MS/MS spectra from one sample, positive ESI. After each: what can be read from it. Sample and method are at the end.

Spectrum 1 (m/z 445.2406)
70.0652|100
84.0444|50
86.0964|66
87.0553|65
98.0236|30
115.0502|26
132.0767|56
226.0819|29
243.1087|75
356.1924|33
Ion C18H33N6O7+, likely [M+H]+ of C18H32N6O7; structure open. Confidence 0.99. Retention 117 s.
Peak assignments: m/z 70.0652 C4H8N+ | m/z 84.0444 C4H6NO+ | m/z 86.0964 C5H12N+ | m/z 87.0553 C3H7N2O+ | m/z 98.0236 C4H4NO2+ | m/z 115.0502 C4H7N2O2+ | m/z 132.0767 C4H10N3O2+ | m/z 226.0819 C9H12N3O4+ | m/z 243.1087 C9H15N4O4+ | m/z 356.1924 C15H26N5O5+

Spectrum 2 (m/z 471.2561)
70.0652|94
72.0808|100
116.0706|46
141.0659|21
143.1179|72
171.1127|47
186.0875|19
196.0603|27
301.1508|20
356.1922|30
Ion C20H35N6O7+, likely [M+H]+ of C20H34N6O7; structure open. Confidence 1.00. Retention 119 s.
Peak assignments: m/z 70.0652 C4H8N+ | m/z 72.0808 C4H10N+ | m/z 116.0706 C5H10NO2+ | m/z 141.0659 C6H9N2O2+ | m/z 143.1179 C7H15N2O+ | m/z 171.1127 C8H15N2O2+ | m/z 186.0875 C7H12N3O3+ | m/z 196.0603 C9H10NO4+ | m/z 301.1508 C12H21N4O5+ | m/z 356.1922 C15H26N5O5+

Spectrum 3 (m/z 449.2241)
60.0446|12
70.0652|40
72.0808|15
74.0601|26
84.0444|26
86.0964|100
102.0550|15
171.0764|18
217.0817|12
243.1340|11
Ion C18H33N4O9+, likely [M+H]+ of C18H32N4O9; structure open. Confidence 0.96. Retention 123 s.
Peak assignments: m/z 60.0446 C2H6NO+ | m/z 70.0652 C4H8N+ | m/z 72.0808 C4H10N+ | m/z 74.0601 C3H8NO+ | m/z 84.0444 C4H6NO+ | m/z 86.0964 C5H12N+ | m/z 102.0550 C4H8NO2+ | m/z 171.0764 C7H11N2O3+ | m/z 217.0817 C8H13N2O5+ | m/z 243.1340 C11H19N2O4+

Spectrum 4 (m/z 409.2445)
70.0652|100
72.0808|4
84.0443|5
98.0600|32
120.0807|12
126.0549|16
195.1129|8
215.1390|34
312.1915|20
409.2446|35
Ion C20H33N4O5+, likely [M+H]+ of C20H32N4O5; structure open. Likely class: Polypeptides. Confidence 0.98. Retention 125 s.
Possible structures for C20H32N4O5 [M+H]+ (probability): 0.22 CC(C)C(NC(=O)C1CCCN1C(=O)C1CCCN1C(=O)C1CCCN1)C(=O)O (in silico) | 0.78 none of these
Peak assignments: m/z 70.0652 C4H8N+ | m/z 72.0808 C4H10N+ | m/z 84.0443 C4H6NO+ | m/z 98.0600 C5H8NO+ | m/z 120.0807 C8H10N+ | m/z 126.0549 C6H8NO2+ | m/z 195.1129 C10H15N2O2+ | m/z 215.1390 C10H19N2O3+ | m/z 312.1915 C15H26N3O4+ | m/z 409.2446 C20H33N4O5+ (precursor)

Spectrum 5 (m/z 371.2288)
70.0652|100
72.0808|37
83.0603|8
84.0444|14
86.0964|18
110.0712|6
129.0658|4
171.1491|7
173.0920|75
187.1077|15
Ion C17H31N4O5+, likely [M+H]+ of C17H30N4O5; structure open. Confidence 0.98. Retention 125 s.
Possible structures for C17H30N4O5 [M+H]+ (probability): 0.17 CC(C)C(N)C(=O)NC(C(=O)N1CCCC1C(=O)NCC(=O)O)C(C)C (in silico) | 0.83 none of these
Peak assignments: m/z 70.0652 C4H8N+ | m/z 72.0808 C4H10N+ | m/z 83.0603 C4H7N2+ | m/z 84.0444 C4H6NO+ | m/z 86.0964 C5H12N+ | m/z 110.0712 C5H8N3+ | m/z 129.0658 C5H9N2O2+ | m/z 171.1491 C9H19N2O+ | m/z 173.0920 C7H13N2O3+ | m/z 187.1077 C8H15N2O3+

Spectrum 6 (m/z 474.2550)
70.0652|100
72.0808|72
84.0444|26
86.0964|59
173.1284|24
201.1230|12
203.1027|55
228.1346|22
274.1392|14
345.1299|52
Ion C20H36N5O8+, likely [M+H]+ of C20H35N5O8; structure open. Confidence 0.93. Retention 102 s.
Peak assignments: m/z 70.0652 C4H8N+ | m/z 72.0808 C4H10N+ | m/z 84.0444 C4H6NO+ | m/z 86.0964 C5H12N+ | m/z 173.1284 C8H17N2O2+ | m/z 201.1230 C9H17N2O3+ | m/z 203.1027 C8H15N2O4+ | m/z 228.1346 C10H18N3O3+ | m/z 274.1392 C11H20N3O5+ | m/z 345.1299 C14H21N2O8+

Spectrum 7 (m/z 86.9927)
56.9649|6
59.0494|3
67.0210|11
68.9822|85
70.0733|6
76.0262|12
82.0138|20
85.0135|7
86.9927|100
No confident match or formula. Retention 98 s.

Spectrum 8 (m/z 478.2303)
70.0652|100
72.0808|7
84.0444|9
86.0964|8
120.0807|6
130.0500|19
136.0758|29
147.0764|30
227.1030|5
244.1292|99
Composition C22H32N5O7+; not identified further. Confidence 1.00. Retention 123 s.
Peak assignments: m/z 70.0652 C4H8N+ | m/z 72.0808 C4H10N+ | m/z 84.0444 C4H6NO+ | m/z 86.0964 C5H12N+ | m/z 120.0807 C8H10N+ | m/z 130.0500 C5H8NO3+ | m/z 136.0758 C8H10NO+ | m/z 147.0764 C5H11N2O3+ | m/z 227.1030 C10H15N2O4+ | m/z 244.1292 C10H18N3O4+

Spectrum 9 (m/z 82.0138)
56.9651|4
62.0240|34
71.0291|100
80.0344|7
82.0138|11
Unknown. Retention 109 s.

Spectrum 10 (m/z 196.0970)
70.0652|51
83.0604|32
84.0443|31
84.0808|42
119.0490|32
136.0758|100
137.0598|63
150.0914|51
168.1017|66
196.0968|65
Composition C10H14NO3+; not identified further. Confidence 0.99. Retention 97 s.
Peak assignments: m/z 70.0652 C4H8N+ | m/z 84.0443 C4H6NO+ | m/z 84.0808 C5H10N+ | m/z 119.0490 C8H7O+ | m/z 136.0758 C8H10NO+ | m/z 137.0598 C8H9O2+ | m/z 150.0914 C9H12NO+ | m/z 168.1017 C9H14NO2+ | m/z 196.0968 C10H14NO3+ (precursor)

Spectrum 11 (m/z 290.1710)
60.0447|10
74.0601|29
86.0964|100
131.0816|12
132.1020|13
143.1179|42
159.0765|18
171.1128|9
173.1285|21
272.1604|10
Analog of Ser-Ile (CCC(C)C(NC(=O)C(N)CO)C(=O)O); mass difference +71.0371, +C3H5NO. 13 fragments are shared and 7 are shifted. Formula C12H23N3O5, [M+H]+. The scaffold is a hypothesis. Retention 93 s.
Peak assignments: m/z 60.0447 C2H6NO+ | m/z 74.0601 C3H8NO+ | m/z 86.0964 C5H12N+ | m/z 131.0816 C5H11N2O2+ | m/z 132.1020 C6H14NO2+ | m/z 143.1179 C7H15N2O+ | m/z 159.0765 C6H11N2O3+ | m/z 171.1128 C8H15N2O2+ | m/z 173.1285 C8H17N2O2+ | m/z 272.1604 C12H22N3O4+

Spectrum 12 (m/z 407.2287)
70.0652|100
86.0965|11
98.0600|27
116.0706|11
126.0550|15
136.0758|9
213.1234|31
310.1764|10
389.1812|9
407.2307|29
Ion C20H31N4O5+, likely [M+H]+ of C20H30N4O5; structure open. Confidence 0.95. Retention 103 s.
Possible structures for C20H30N4O5 [M+H]+ (probability): 0.22 O=C(O)C1CCCN1C(=O)C1CCCN1C(=O)C1CCCN1C(=O)C1CCCN1 (in silico) | 0.03 O=C(OC(=O)C1CCCN1C(=O)C1CCCN1)C1CCCN1C(=O)C1CCCN1 | 0.75 none of these
Peak assignments: m/z 70.0652 C4H8N+ | m/z 86.0965 C5H12N+ | m/z 98.0600 C5H8NO+ | m/z 116.0706 C5H10NO2+ | m/z 126.0550 C6H8NO2+ | m/z 136.0758 C8H10NO+ | m/z 213.1234 C10H17N2O3+ | m/z 310.1764 C15H24N3O4+ | m/z 407.2307 C20H31N4O5+ (precursor)

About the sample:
Sample origin: Mus musculus
MS platform: Q Exactive
Sample metadata: material: small intestine contents; treatment: Trypanosoma cruzi infection; method: C8 reverse phase, positive mode, Q Exactive ddMS2; time: 12 days post infection
Project: Mice GIMap Small-Intestine Positive
